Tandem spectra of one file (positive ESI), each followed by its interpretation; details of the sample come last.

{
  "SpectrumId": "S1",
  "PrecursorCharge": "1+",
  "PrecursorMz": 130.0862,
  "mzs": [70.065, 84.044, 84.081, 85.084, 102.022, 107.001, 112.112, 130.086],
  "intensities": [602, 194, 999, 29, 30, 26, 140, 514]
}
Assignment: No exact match. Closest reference: a known compound, CCNC(CC(=O)O)C(=O)O ([M+H]+ 162.0761), shifted by -31.9898 (-O2). So [M+H]+ of C6H11NO2. Reads as two oxygens fewer. Treat the relationship as a lead only. RT 14 s.
Peaks: 70.065 C4H8N+; 84.081 C5H10N+; 130.086 C6H12NO2+ (precursor)

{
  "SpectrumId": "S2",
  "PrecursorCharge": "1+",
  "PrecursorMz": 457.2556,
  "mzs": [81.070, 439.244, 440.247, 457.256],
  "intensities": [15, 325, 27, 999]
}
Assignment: Ion C25H38NaO6+, likely [M+Na]+ of C25H38O6; structure open. Class: Prenol lipids. RT 250 s.
Peaks: 81.070 C6H9+; 439.244 C25H36NaO5+; 457.256 C25H38NaO6+ (precursor)

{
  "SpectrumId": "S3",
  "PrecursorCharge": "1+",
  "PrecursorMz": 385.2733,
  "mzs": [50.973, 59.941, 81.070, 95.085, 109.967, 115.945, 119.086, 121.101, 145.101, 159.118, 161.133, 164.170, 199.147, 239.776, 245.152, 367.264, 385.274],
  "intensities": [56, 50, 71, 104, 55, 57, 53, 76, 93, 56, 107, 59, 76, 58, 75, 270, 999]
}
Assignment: Ion formula C25H37O3+; adduct and structure open. RT 284 s.
Peaks: 81.070 C6H9+; 95.085 C7H11+; 119.086 C9H11+; 121.101 C9H13+; 145.101 C11H13+; 159.118 C12H15+; 161.133 C12H17+; 199.147 C15H19+; 367.264 C25H35O2+; 385.274 C25H37O3+ (precursor)

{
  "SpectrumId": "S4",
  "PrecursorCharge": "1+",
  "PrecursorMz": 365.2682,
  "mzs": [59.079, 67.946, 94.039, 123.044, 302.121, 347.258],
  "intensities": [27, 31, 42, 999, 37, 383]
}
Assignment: Ion formula C22H37O4+; adduct and structure open. RT 396 s.
Peaks: 123.044 C7H7O2+; 347.258 C22H35O3+
Possible structures for C22H36O4 [M+H]+ (probability): 2,4-dihydroxy-6-pentadecylbenzoic acid, CCCCCCCCCCCCCCCc1cc(O)cc(O)c1C(=O)O (7%); O=C(CCCCCCCCCCCO)CCCCc1ccc(O)c(O)c1 (in silico) (3%); something else (90%)

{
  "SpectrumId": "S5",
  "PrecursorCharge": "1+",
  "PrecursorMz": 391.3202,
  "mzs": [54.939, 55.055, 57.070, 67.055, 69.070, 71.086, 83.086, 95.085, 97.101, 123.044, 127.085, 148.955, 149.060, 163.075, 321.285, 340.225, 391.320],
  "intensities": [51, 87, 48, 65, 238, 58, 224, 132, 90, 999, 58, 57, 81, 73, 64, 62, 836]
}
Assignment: Ion formula C25H43O3+; adduct and structure open. RT 401 s.
Peaks: 55.055 C4H7+; 57.070 C4H9+; 67.055 C5H7+; 69.070 C5H9+; 71.086 C5H11+; 83.086 C6H11+; 95.085 C7H11+; 97.101 C7H13+; 123.044 C7H7O2+; 149.060 C9H9O2+; 163.075 C10H11O2+; 391.320 C25H43O3+ (precursor)
Possible structures for C25H42O3 [M+H]+ (probability): 1-(3,5-dihydroxyphenyl)nonadecan-2-one, CCCCCCCCCCCCCCCCCC(=O)Cc1cc(O)cc(O)c1 (10%); OCCCCCCCCCCC=CCCCCCCCc1cc(O)cc(O)c1 (in silico) (3%); something else (87%)

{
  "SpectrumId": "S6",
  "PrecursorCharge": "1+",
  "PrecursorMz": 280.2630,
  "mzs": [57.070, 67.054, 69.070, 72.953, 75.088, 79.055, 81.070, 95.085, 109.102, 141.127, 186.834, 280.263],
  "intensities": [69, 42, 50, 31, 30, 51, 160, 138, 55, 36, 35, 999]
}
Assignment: Ion formula C18H34NO+; adduct and structure open. RT 428 s.
Peaks: 57.070 C4H9+; 67.054 C5H7+; 69.070 C5H9+; 79.055 C6H7+; 81.070 C6H9+; 95.085 C7H11+; 109.102 C8H13+; 141.127 C9H17O+; 280.263 C18H34NO+ (precursor)

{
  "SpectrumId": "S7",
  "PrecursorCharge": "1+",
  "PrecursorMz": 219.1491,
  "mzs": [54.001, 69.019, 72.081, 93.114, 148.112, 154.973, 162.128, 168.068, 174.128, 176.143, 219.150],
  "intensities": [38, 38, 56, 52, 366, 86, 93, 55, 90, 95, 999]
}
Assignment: Ion C13H19N2O+, likely [M+H]+ of C13H18N2O; structure open. RT 442 s.
Peaks: 72.081 C4H10N+; 148.112 C10H14N+; 162.128 C11H16N+; 174.128 C12H16N+; 176.143 C12H18N+; 219.150 C13H19N2O+ (precursor)

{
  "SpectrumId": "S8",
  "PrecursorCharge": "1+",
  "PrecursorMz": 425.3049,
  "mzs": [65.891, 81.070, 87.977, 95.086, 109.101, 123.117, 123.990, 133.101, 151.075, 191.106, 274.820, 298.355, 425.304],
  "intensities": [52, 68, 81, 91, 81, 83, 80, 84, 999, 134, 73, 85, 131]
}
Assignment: Ion formula C28H41O3+; adduct and structure open. RT 456 s.
Peaks: 81.070 C6H9+; 95.086 C7H11+; 109.101 C8H13+; 123.117 C9H15+; 133.101 C10H13+; 151.075 C9H11O2+; 191.106 C12H15O2+; 425.304 C28H41O3+ (precursor)

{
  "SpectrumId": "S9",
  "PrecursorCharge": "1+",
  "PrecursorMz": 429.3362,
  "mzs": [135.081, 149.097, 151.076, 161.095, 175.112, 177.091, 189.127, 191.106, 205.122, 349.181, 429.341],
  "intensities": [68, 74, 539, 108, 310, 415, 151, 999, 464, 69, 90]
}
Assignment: Ion formula C28H45O3+; adduct and structure open. Class: Prenol lipids. RT 493 s.
Peaks: 135.081 C9H11O+; 149.097 C10H13O+; 151.076 C9H11O2+; 161.095 C11H13O+; 175.112 C12H15O+; 177.091 C11H13O2+; 189.127 C13H17O+; 191.106 C12H15O2+; 205.122 C13H17O2+

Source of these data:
Organism or sample type: Rattus
Instrument: Q Exactive
Study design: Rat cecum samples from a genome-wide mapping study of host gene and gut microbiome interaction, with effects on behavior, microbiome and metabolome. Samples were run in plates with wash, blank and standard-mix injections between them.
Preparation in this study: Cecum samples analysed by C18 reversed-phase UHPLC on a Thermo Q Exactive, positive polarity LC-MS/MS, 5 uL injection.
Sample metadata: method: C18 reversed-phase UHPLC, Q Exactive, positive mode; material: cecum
Dataset: SEED - Rat Cecum
Tags: SEED, CMI, rat, cecum
